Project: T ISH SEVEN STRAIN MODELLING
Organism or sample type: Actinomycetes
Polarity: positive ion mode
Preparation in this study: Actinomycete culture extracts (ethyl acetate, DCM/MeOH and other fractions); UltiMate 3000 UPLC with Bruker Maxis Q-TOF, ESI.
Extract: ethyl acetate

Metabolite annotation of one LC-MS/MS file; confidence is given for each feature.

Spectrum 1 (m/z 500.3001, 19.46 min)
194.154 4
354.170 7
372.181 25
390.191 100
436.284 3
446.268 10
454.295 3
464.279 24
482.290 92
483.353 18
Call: The ion is best explained as C29H42NO6+.
Assigned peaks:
- m/z 482.290 C29H40NO5+ (H2O lost)
- m/z 464.279 C29H38NO4+ (2 H2O lost)
- m/z 446.268 C29H36NO3+ (3 H2O lost)
- m/z 390.191 C21H28NO6+
- m/z 372.181 C21H26NO5+
- m/z 354.170 C21H24NO4+
- m/z 194.154 C12H20NO+

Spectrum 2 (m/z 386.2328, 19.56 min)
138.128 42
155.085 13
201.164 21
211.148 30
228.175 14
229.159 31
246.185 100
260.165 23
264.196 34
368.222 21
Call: Ion formula probably C23H32NO4+. (p = 0.84).
Assigned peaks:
- m/z 368.222 C23H30NO3+ (H2O lost)
- m/z 264.196 C16H26NO2+
- m/z 260.165 C16H22NO2+
- m/z 246.185 C16H24NO+
- m/z 229.159 C16H21O+
- m/z 228.175 C16H22N+
- m/z 211.148 C16H19+
- m/z 201.164 C15H21+
- m/z 155.085 C12H11+
- m/z 138.128 C9H16N+

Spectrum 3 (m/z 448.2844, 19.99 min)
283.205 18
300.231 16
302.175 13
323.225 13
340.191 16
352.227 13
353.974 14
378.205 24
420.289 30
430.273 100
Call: The ion is C29H38NO3+. (p = 0.97).
Assigned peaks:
- m/z 430.273 C29H36NO2+ (H2O lost)
- m/z 420.289 C28H38NO2+ (CO lost)
- m/z 378.205 C24H28NO3+ (C5H10 lost)
- m/z 352.227 C23H30NO2+ (C6H8O lost)
- m/z 340.191 C21H26NO3+
- m/z 302.175 C18H24NO3+
- m/z 300.231 C20H30NO+
- m/z 283.205 C20H27O+

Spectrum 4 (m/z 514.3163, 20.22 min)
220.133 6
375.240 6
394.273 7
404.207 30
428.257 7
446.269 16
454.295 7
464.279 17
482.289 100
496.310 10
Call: The ion is C30H44NO6+. (p = 0.95).
Assigned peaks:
- m/z 482.289 C29H40NO5+ (CH4O lost)
- m/z 464.279 C29H38NO4+ (CH6O2 lost)
- m/z 454.295 C28H40NO4+ (C2H4O2 lost)
- m/z 446.269 C29H36NO3+ (CH8O3 lost)
- m/z 428.257 C29H34NO2+ (CH10O4 lost)
- m/z 404.207 C22H30NO6+
- m/z 394.273 C26H36NO2+
- m/z 220.133 C13H18NO2+

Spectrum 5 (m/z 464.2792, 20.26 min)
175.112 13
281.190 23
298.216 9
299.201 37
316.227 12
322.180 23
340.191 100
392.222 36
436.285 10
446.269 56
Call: The ion is C29H38NO4+. (p = 0.98) May be an in-source fragment of 4.
Assigned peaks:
- m/z 446.269 C29H36NO3+ (H2O lost)
- m/z 436.285 C28H38NO3+ (CO lost)
- m/z 392.222 C25H30NO3+ (C4H8O lost)
- m/z 340.191 C21H26NO3+
- m/z 322.180 C21H24NO2+
- m/z 316.227 C20H30NO2+
- m/z 299.201 C20H27O2+
- m/z 298.216 C20H28NO+
- m/z 281.190 C20H25O+
- m/z 175.112 C12H15O+

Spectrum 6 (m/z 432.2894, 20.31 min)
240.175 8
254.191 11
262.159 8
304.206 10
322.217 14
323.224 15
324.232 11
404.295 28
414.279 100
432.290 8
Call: Ion formula probably C29H38NO2+. (p = 0.82).
Assigned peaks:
- m/z 432.290 precursor
- m/z 414.279 C29H36NO+ (H2O lost)
- m/z 404.295 C28H38NO+ (CO lost)
- m/z 324.232 C22H30NO+
- m/z 322.217 C22H28NO+
- m/z 304.206 C22H26N+
- m/z 262.159 C19H20N+
- m/z 254.191 C18H24N+
- m/z 240.175 C17H22N+

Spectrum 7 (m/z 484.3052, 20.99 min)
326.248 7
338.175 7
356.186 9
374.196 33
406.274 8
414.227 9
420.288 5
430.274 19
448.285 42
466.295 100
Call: Ion formula probably C29H42NO5+. (p = 0.83).
Assigned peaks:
- m/z 466.295 C29H40NO4+ (H2O lost)
- m/z 448.285 C29H38NO3+ (2 H2O lost)
- m/z 430.274 C29H36NO2+ (3 H2O lost)
- m/z 420.288 C28H38NO2+ (CH2O2 + H2O lost)
- m/z 414.227 C24H32NO5+ (C5H10 lost)
- m/z 406.274 C27H36NO2+ (C2H6O3 lost)
- m/z 374.196 C21H28NO5+
- m/z 356.186 C21H26NO4+
- m/z 338.175 C21H24NO3+
- m/z 326.248 C22H32NO+

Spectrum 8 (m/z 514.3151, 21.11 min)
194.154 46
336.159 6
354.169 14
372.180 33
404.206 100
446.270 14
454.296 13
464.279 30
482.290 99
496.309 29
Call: The ion is C30H44NO6+. (p = 0.95).
Assigned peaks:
- m/z 482.290 C29H40NO5+ (CH4O lost)
- m/z 464.279 C29H38NO4+ (CH6O2 lost)
- m/z 454.296 C28H40NO4+ (C2H4O2 lost)
- m/z 446.270 C29H36NO3+ (CH8O3 lost)
- m/z 404.206 C22H30NO6+
- m/z 372.180 C21H26NO5+
- m/z 354.169 C21H24NO4+
- m/z 194.154 C12H20NO+

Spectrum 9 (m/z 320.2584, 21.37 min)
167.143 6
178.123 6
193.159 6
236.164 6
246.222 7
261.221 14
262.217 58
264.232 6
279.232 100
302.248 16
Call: The ion is C20H34NO2+. (p = 0.99).
Assigned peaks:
- m/z 302.248 C20H32NO+ (H2O lost)
- m/z 279.232 C18H31O2+ (C2H3N lost)
- m/z 264.232 C17H30NO+ (C3H4O lost)
- m/z 262.217 C17H28NO+ (C3H6O lost)
- m/z 261.221 C18H29O+ (C2H5NO lost)
- m/z 246.222 C17H28N+ (C3H6O2 lost)
- m/z 236.164 C14H22NO2+ (C6H12 lost)
- m/z 193.159 C13H21O+
- m/z 178.123 C11H16NO+
- m/z 167.143 C11H19O+

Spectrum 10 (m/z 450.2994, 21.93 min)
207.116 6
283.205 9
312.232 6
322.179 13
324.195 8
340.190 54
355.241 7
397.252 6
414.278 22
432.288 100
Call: The ion is C29H40NO3+. (p = 0.98).
Assigned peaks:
- m/z 432.288 C29H38NO2+ (H2O lost)
- m/z 414.278 C29H36NO+ (2 H2O lost)
- m/z 397.252 C29H33O+ (2 H2O + NH3 lost)
- m/z 355.241 C27H31+ (C2H9NO3 lost)
- m/z 340.190 C21H26NO3+
- m/z 324.195 C21H26NO2+
- m/z 322.179 C21H24NO2+
- m/z 312.232 C21H30NO+
- m/z 283.205 C20H27O+
- m/z 207.116 C16H15+

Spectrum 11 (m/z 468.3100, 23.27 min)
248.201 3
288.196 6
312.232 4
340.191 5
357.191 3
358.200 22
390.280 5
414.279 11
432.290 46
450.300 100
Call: The ion is C29H42NO4+. (p = 0.92).
Assigned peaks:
- m/z 450.300 C29H40NO3+ (H2O lost)
- m/z 432.290 C29H38NO2+ (2 H2O lost)
- m/z 414.279 C29H36NO+ (3 H2O lost)
- m/z 390.280 C27H36NO+ (C2H6O3 lost)
- m/z 358.200 C21H28NO4+
- m/z 340.191 C21H26NO3+
- m/z 312.232 C21H30NO+
- m/z 288.196 C18H26NO2+

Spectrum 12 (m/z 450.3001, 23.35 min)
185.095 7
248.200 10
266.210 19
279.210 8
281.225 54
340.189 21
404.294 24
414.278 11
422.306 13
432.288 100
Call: The ion is C29H40NO3+. (p = 0.99).
Assigned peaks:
- m/z 432.288 C29H38NO2+ (H2O lost)
- m/z 422.306 C28H40NO2+ (CO lost)
- m/z 414.278 C29H36NO+ (2 H2O lost)
- m/z 404.294 C28H38NO+ (CH2O2 lost)
- m/z 340.189 C21H26NO3+
- m/z 281.225 C21H29+
- m/z 279.210 C21H27+
- m/z 266.210 C16H28NO2+
- m/z 248.200 C16H26NO+
- m/z 185.095 C13H13O+

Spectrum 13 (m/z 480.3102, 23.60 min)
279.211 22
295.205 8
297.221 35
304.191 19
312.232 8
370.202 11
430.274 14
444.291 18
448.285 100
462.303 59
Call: Ion formula probably C30H42NO4+. (p = 0.84).
Assigned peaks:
- m/z 462.303 C30H40NO3+ (H2O lost)
- m/z 448.285 C29H38NO3+ (CH4O lost)
- m/z 444.291 C30H38NO2+ (2 H2O lost)
- m/z 430.274 C29H36NO2+ (CH6O2 lost)
- m/z 370.202 C22H28NO4+
- m/z 312.232 C21H30NO+
- m/z 304.191 C18H26NO3+
- m/z 297.221 C21H29O+
- m/z 295.205 C21H27O+
- m/z 279.211 C21H27+

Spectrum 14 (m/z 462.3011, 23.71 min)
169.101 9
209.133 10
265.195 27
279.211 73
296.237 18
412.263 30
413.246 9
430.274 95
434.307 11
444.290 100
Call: Ion formula probably C30H40NO3+. Another ion of the same compound would help confirm this. (p = 0.76).
Assigned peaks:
- m/z 444.290 C30H38NO2+ (H2O lost)
- m/z 434.307 C29H40NO2+ (CO lost)
- m/z 430.274 C29H36NO2+ (CH4O lost)
- m/z 413.246 C29H33O2+ (CH7NO lost)
- m/z 412.263 C29H34NO+ (CH6O2 lost)
- m/z 296.237 C21H30N+
- m/z 279.211 C21H27+
- m/z 265.195 C20H25+
- m/z 209.133 C16H17+
- m/z 169.101 C13H13+

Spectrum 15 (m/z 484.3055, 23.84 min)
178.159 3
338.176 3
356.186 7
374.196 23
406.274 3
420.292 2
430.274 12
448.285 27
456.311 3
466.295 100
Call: Ion formula probably C29H42NO5+. (p = 0.79).
Assigned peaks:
- m/z 466.295 C29H40NO4+ (H2O lost)
- m/z 448.285 C29H38NO3+ (2 H2O lost)
- m/z 430.274 C29H36NO2+ (3 H2O lost)
- m/z 374.196 C21H28NO5+
- m/z 356.186 C21H26NO4+

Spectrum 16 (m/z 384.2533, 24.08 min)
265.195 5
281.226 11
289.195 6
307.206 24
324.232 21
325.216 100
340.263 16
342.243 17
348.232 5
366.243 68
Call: Ion C24H34NO3+, likely [M+H]+ of C24H33NO3; structure open. (p = 0.84).
Assigned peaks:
- m/z 366.243 C24H32NO2+ (H2O lost)
- m/z 348.232 C24H30NO+ (2 H2O lost)
- m/z 342.243 C22H32NO2+ (C2H2O lost)
- m/z 340.263 C23H34NO+ (CO2 lost)
- m/z 325.216 C22H29O2+ (C2H5NO lost)
- m/z 324.232 C22H30NO+ (C2H4O2 lost)
- m/z 307.206 C22H27O+ (C2H7NO2 lost)
- m/z 289.195 C22H25+ (C2H9NO3 lost)
- m/z 281.226 C21H29+
- m/z 265.195 C20H25+

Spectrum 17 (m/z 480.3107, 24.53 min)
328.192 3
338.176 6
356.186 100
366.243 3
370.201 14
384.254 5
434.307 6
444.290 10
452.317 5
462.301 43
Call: Ion formula probably C30H42NO4+. (p = 0.72).
Assigned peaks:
- m/z 462.301 C30H40NO3+ (H2O lost)
- m/z 452.317 C29H42NO3+ (CO lost)
- m/z 444.290 C30H38NO2+ (2 H2O lost)
- m/z 434.307 C29H40NO2+ (CH2O2 lost)
- m/z 384.254 C24H34NO3+ (C6H8O lost)
- m/z 370.201 C22H28NO4+
- m/z 356.186 C21H26NO4+
- m/z 338.176 C21H24NO3+

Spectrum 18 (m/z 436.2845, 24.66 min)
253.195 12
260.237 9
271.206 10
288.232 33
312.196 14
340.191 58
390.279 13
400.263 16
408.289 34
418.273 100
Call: The ion is C28H38NO3+. (p = 0.99).
Assigned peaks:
- m/z 418.273 C28H36NO2+ (H2O lost)
- m/z 408.289 C27H38NO2+ (CO lost)
- m/z 400.263 C28H34NO+ (2 H2O lost)
- m/z 390.279 C27H36NO+ (CH2O2 lost)
- m/z 340.191 C21H26NO3+ (C7H12 lost)
- m/z 312.196 C20H26NO2+
- m/z 288.232 C19H30NO+
- m/z 271.206 C19H27O+
- m/z 260.237 C18H30N+
- m/z 253.195 C19H25+

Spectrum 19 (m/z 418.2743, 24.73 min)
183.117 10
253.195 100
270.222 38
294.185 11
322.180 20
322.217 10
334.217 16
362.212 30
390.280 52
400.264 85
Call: The ion is C28H36NO2+. (p = 1.00).
Assigned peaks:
- m/z 400.264 C28H34NO+ (H2O lost)
- m/z 390.280 C27H36NO+ (CO lost)
- m/z 362.212 C24H28NO2+ (C4H8 lost)
- m/z 334.217 C23H28NO+ (C5H8O lost)
- m/z 322.217 C22H28NO+ (C6H8O lost)
- m/z 322.180 C21H24NO2+ (C7H12 lost)
- m/z 294.185 C20H24NO+
- m/z 270.222 C19H28N+
- m/z 253.195 C19H25+
- m/z 183.117 C14H15+

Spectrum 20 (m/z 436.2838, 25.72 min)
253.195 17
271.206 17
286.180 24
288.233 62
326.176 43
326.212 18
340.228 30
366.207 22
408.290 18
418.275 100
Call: The ion is C28H38NO3+. (p = 0.99).
Assigned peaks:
- m/z 418.275 C28H36NO2+ (H2O lost)
- m/z 408.290 C27H38NO2+ (CO lost)
- m/z 366.207 C23H28NO3+ (C5H10 lost)
- m/z 340.228 C22H30NO2+ (C6H8O lost)
- m/z 326.212 C21H28NO2+
- m/z 326.176 C20H24NO3+
- m/z 288.233 C19H30NO+
- m/z 286.180 C18H24NO2+
- m/z 271.206 C19H27O+
- m/z 253.195 C19H25+

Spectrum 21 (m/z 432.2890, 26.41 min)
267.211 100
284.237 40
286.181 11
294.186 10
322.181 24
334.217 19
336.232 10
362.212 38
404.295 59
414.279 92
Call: The ion is C29H38NO2+. (p = 0.99).
Assigned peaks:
- m/z 414.279 C29H36NO+ (H2O lost)
- m/z 404.295 C28H38NO+ (CO lost)
- m/z 362.212 C24H28NO2+ (C5H10 lost)
- m/z 336.232 C23H30NO+ (C6H8O lost)
- m/z 334.217 C23H28NO+ (C6H10O lost)
- m/z 322.181 C21H24NO2+
- m/z 294.186 C20H24NO+
- m/z 286.181 C18H24NO2+
- m/z 284.237 C20H30N+
- m/z 267.211 C20H27+

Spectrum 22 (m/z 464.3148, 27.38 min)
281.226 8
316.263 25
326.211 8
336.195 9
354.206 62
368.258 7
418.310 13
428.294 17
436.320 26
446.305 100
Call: The ion is C30H42NO3+. (p = 0.90).
Assigned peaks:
- m/z 446.305 C30H40NO2+ (H2O lost)
- m/z 436.320 C29H42NO2+ (CO lost)
- m/z 428.294 C30H38NO+ (2 H2O lost)
- m/z 418.310 C29H40NO+ (CH2O2 lost)
- m/z 368.258 C24H34NO2+ (C6H8O lost)
- m/z 354.206 C22H28NO3+
- m/z 336.195 C22H26NO2+
- m/z 326.211 C21H28NO2+
- m/z 316.263 C21H34NO+
- m/z 281.226 C21H29+

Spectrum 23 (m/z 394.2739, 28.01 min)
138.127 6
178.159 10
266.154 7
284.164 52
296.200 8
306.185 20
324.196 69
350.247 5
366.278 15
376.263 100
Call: Ion C26H36NO2+, likely [M+H]+ of C26H35NO2; structure open. (p = 0.77).
Assigned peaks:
- m/z 376.263 C26H34NO+ (H2O lost)
- m/z 366.278 C25H36NO+ (CO lost)
- m/z 350.247 C24H32NO+ (C2H4O lost)
- m/z 324.196 C21H26NO2+ (C5H10 lost)
- m/z 306.185 C21H24NO+ (C5H12O lost)
- m/z 296.200 C20H26NO+ (C6H10O lost)
- m/z 284.164 C18H22NO2+
- m/z 266.154 C18H20NO+
- m/z 178.159 C12H20N+
- m/z 138.127 C9H16N+

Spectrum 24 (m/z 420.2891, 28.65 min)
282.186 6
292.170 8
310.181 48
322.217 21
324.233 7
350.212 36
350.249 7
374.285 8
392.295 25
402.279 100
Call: Ion formula probably C28H38NO2+. (p = 0.89).
Assigned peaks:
- m/z 402.279 C28H36NO+ (H2O lost)
- m/z 392.295 C27H38NO+ (CO lost)
- m/z 374.285 C27H36N+ (CH2O2 lost)
- m/z 350.249 C24H32NO+ (C4H6O lost)
- m/z 350.212 C23H28NO2+ (C5H10 lost)
- m/z 324.233 C22H30NO+ (C6H8O lost)
- m/z 322.217 C22H28NO+ (C6H10O lost)
- m/z 310.181 C20H24NO2+
- m/z 292.170 C20H22NO+
- m/z 282.186 C19H24NO+

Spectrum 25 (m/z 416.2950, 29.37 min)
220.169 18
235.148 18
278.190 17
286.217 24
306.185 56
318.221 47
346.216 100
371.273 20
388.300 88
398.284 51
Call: Ion formula probably C29H38NO+. (p = 0.67).
Assigned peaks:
- m/z 398.284 C29H36N+ (H2O lost)
- m/z 388.300 C28H38N+ (CO lost)
- m/z 371.273 C28H35+ (CH3NO lost)
- m/z 346.216 C24H28NO+ (C5H10 lost)
- m/z 318.221 C23H28N+ (C6H10O lost)
- m/z 306.185 C21H24NO+
- m/z 286.217 C19H28NO+
- m/z 278.190 C20H24N+
- m/z 235.148 C18H19+
- m/z 220.169 C14H22NO+

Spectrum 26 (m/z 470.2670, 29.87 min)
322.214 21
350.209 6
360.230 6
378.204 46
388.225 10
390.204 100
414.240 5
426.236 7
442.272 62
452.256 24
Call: The ion is C29H37NNaO3+. Another ion of the same compound would help confirm this. (p = 0.95).
Assigned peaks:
- m/z 452.256 C29H35NNaO2+ (H2O lost)
- m/z 442.272 C28H37NNaO2+ (CO lost)
- m/z 426.236 C27H33NNaO2+ (C2H4O lost)

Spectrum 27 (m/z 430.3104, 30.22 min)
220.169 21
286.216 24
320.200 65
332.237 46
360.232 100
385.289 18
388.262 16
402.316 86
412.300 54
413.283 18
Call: Ion formula probably C30H40NO+. Another ion of the same compound would help confirm this. (p = 0.74).
Assigned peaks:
- m/z 413.283 C30H37O+ (NH3 lost)
- m/z 412.300 C30H38N+ (H2O lost)
- m/z 402.316 C29H40N+ (CO lost)
- m/z 388.262 C27H34NO+ (C3H6 lost)
- m/z 385.289 C29H37+ (CH3NO lost)
- m/z 360.232 C25H30NO+ (C5H10 lost)
- m/z 332.237 C24H30N+ (C6H10O lost)
- m/z 320.200 C22H26NO+
- m/z 286.216 C19H28NO+
- m/z 220.169 C14H22NO+

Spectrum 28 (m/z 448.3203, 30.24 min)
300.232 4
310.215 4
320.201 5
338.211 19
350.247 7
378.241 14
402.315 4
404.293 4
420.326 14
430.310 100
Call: Ion formula probably C30H42NO2+. (p = 0.80).
Assigned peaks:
- m/z 430.310 C30H40NO+ (H2O lost)
- m/z 420.326 C29H42NO+ (CO lost)
- m/z 404.293 C28H38NO+ (C2H4O lost)
- m/z 402.315 C29H40N+ (CH2O2 lost)
- m/z 378.241 C25H32NO2+ (C5H10 lost)
- m/z 350.247 C24H32NO+ (C6H10O lost)
- m/z 338.211 C22H28NO2+
- m/z 320.201 C22H26NO+
- m/z 310.215 C21H28NO+

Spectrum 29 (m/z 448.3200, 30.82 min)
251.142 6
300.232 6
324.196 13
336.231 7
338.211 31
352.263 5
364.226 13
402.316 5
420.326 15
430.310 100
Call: Ion formula probably C30H42NO2+. (p = 0.84).
Assigned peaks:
- m/z 430.310 C30H40NO+ (H2O lost)
- m/z 420.326 C29H42NO+ (CO lost)
- m/z 402.316 C29H40N+ (CH2O2 lost)
- m/z 364.226 C24H30NO2+ (C6H12 lost)
- m/z 352.263 C24H34NO+ (C6H8O lost)
- m/z 338.211 C22H28NO2+
- m/z 336.231 C23H30NO+
- m/z 324.196 C21H26NO2+
- m/z 300.232 C20H30NO+
- m/z 251.142 C18H19O+
